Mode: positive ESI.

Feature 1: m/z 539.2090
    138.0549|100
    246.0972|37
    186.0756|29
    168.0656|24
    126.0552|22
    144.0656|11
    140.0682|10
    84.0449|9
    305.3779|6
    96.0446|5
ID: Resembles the [M+H]+ spectrum of (NAG)(NAM)-None (CC(=O)NC1C(OC2C(CO)OC(O)C(NC(C)=O)C2OC(C)C(=O)O)OC(CO)C(O)C1O, m/z 497.1977); the precursor differs by +C2H2O. 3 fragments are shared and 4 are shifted. Formula C21H34N2O14, [M+H]+. The scaffold is a hypothesis. RT 0.6 min.
Peak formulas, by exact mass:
- 84.0449: C4H6NO+
- 126.0552: C6H8NO2+
- 138.0549: C7H8NO2+
- 144.0656: C6H10NO3+
- 168.0656: C8H10NO3+
- 186.0756: C8H12NO4+
- 246.0972: C10H16NO6+

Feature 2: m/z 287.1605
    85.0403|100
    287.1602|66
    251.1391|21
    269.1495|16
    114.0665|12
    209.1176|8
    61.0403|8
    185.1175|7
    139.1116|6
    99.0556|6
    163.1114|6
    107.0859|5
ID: Likely formula C13H22N2O5 ([M+H]+, ion C13H23N2O5+). RT 2.5 min.
Structure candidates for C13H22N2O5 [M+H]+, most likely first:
- O=C(O)CCCCCCCC(C(=O)O)C1CNC(=O)N1 (in silico) (0.13)
- something else (0.87)
Peak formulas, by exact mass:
- 85.0403: C3H5N2O+
- 99.0556: C4H7N2O+ loss of C9H16O4
- 107.0859: C8H11+ loss of C5H12N2O5
- 139.1116: C9H15O+ loss of C4H8N2O4
- 163.1114: C11H15O+ loss of C2H8N2O4
- 185.1175: C10H17O3+ loss of C3H6N2O2
- 209.1176: C12H17O3+ loss of CH6N2O2
- 251.1391: C13H19N2O3+ loss of 2 H2O
- 269.1495: C13H21N2O4+ loss of H2O
- 287.1602: precursor

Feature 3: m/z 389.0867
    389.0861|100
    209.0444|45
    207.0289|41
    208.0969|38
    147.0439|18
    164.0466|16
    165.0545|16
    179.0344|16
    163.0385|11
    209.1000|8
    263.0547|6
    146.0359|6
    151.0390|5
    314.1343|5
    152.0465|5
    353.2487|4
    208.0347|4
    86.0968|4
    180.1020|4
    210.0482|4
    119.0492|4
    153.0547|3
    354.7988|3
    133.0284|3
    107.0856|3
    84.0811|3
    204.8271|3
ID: Likely formula C19H16O9 ([M+H]+, ion C19H17O9+). RT 3.1 min.
Structure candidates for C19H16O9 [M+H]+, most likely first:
- COc1cc2ccc(=O)oc2c2c1OC(CO)C(c1cc(O)c(O)c(O)c1)O2 (in silico) (0.09)
- COc1cc2ccc(=O)oc2c2c1OC(c1cc(O)c(O)c(O)c1)C(CO)O2 (in silico) (0.06)
- something else (0.85)
Peak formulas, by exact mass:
- 107.0856: C8H11+
- 119.0492: C8H7O+
- 133.0284: C8H5O2+
- 146.0359: C9H6O2+•
- 147.0439: C9H7O2+
- 151.0390: C8H7O3+
- 152.0465: C8H8O3+•
- 153.0547: C8H9O3+
- 163.0385: C9H7O3+
- 164.0466: C9H8O3+•
- 165.0545: C9H9O3+
- 179.0344: C9H7O4+
- 207.0289: C10H7O5+ loss of C9H10O4
- 209.0444: C10H9O5+ loss of C9H8O4
- 263.0547: C13H11O6+ loss of C6H6O3
- 389.0861: precursor

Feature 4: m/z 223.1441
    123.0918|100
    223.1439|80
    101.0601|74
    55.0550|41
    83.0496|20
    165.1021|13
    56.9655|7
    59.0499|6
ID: Best ion formula, uncertain: C12H19N2O2+. RT 0.5 min.
Peak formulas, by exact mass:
- 55.0550: C4H7+ loss of C8H12N2O2
- 59.0499: C3H7O+ loss of C9H12N2O
- 83.0496: C5H7O+ loss of C7H12N2O
- 101.0601: C5H9O2+ loss of C7H10N2
- 123.0918: C7H11N2+ loss of C5H8O2
- 165.1021: C9H13N2O+ loss of C3H6O
- 223.1439: precursor

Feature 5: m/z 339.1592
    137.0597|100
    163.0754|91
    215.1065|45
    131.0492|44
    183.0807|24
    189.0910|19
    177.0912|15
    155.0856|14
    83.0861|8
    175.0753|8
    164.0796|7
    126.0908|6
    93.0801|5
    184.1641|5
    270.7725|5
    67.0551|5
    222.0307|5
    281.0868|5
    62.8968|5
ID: The ion is C21H23O4+. RT 3.2 min.
Peak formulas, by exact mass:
- 67.0551: C5H7+
- 83.0861: C6H11+
- 131.0492: C9H7O+
- 137.0597: C8H9O2+
- 155.0856: C12H11+ loss of C9H12O4
- 163.0754: C10H11O2+ loss of C11H12O2
- 175.0753: C11H11O2+ loss of C10H12O2
- 177.0912: C11H13O2+ loss of C10H10O2
- 183.0807: C13H11O+ loss of C8H12O3
- 189.0910: C12H13O2+ loss of C9H10O2
- 215.1065: C14H15O2+ loss of C7H8O2

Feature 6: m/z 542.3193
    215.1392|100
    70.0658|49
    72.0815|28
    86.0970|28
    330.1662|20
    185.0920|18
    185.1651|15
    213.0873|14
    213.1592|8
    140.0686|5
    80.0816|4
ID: Likely formula C25H43N5O8 ([M+H]+, ion C25H44N5O8+). RT 2.7 min.
Structure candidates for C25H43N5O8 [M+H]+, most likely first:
- CCC(C)C(NC(=O)C(N)C(C)C)C(=O)NC(CC(=O)O)C(=O)N1CCCC1C(=O)NC(C(=O)O)C(C)C (in silico) (0.06)
- CC(C)CC(NC(=O)C(N)C(C)C)C(=O)NC(CC(=O)O)C(=O)N1CCCC1C(=O)NC(C(=O)O)C(C)C (in silico) (0.04)
- something else (0.90)
Peak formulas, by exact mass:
- 70.0658: C4H8N+
- 72.0815: C4H10N+
- 86.0970: C5H12N+
- 185.0920: C8H13N2O3+
- 185.1651: C10H21N2O+
- 213.0873: C9H13N2O4+
- 215.1392: C10H19N2O3+
- 330.1662: C14H24N3O6+

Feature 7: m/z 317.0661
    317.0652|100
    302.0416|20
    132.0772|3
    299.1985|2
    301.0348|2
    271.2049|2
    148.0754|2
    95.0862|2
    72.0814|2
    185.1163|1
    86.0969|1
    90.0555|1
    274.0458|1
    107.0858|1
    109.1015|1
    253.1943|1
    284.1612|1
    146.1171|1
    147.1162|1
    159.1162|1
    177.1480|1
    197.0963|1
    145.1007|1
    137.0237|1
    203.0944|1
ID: The ion is C16H13O7+. RT 2.9 min.
Peak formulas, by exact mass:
- 137.0237: C7H5O3+ loss of C9H8O4
- 301.0348: C15H9O7+ loss of CH4
- 302.0416: C15H10O7+•
- 317.0652: precursor

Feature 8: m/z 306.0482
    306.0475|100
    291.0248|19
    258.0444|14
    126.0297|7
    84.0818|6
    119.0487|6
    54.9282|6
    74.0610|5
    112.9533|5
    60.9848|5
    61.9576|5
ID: Unassigned. RT 2.3 min.

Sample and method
Sample origin: Rattus norvegicus
MS platform: Q Exactive
Time: time point 2
Latitude and longitude as deposited: 42.06 N, 87.67 W
Treatment: prebiotic diet (GOS and polydextrose)
Extract: methanol-water methanol-water (1:1)
Strain: Sprague Dawley
Method: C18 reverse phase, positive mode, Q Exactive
Material: feces
Dataset: ONR Primary - Stool and Plasma
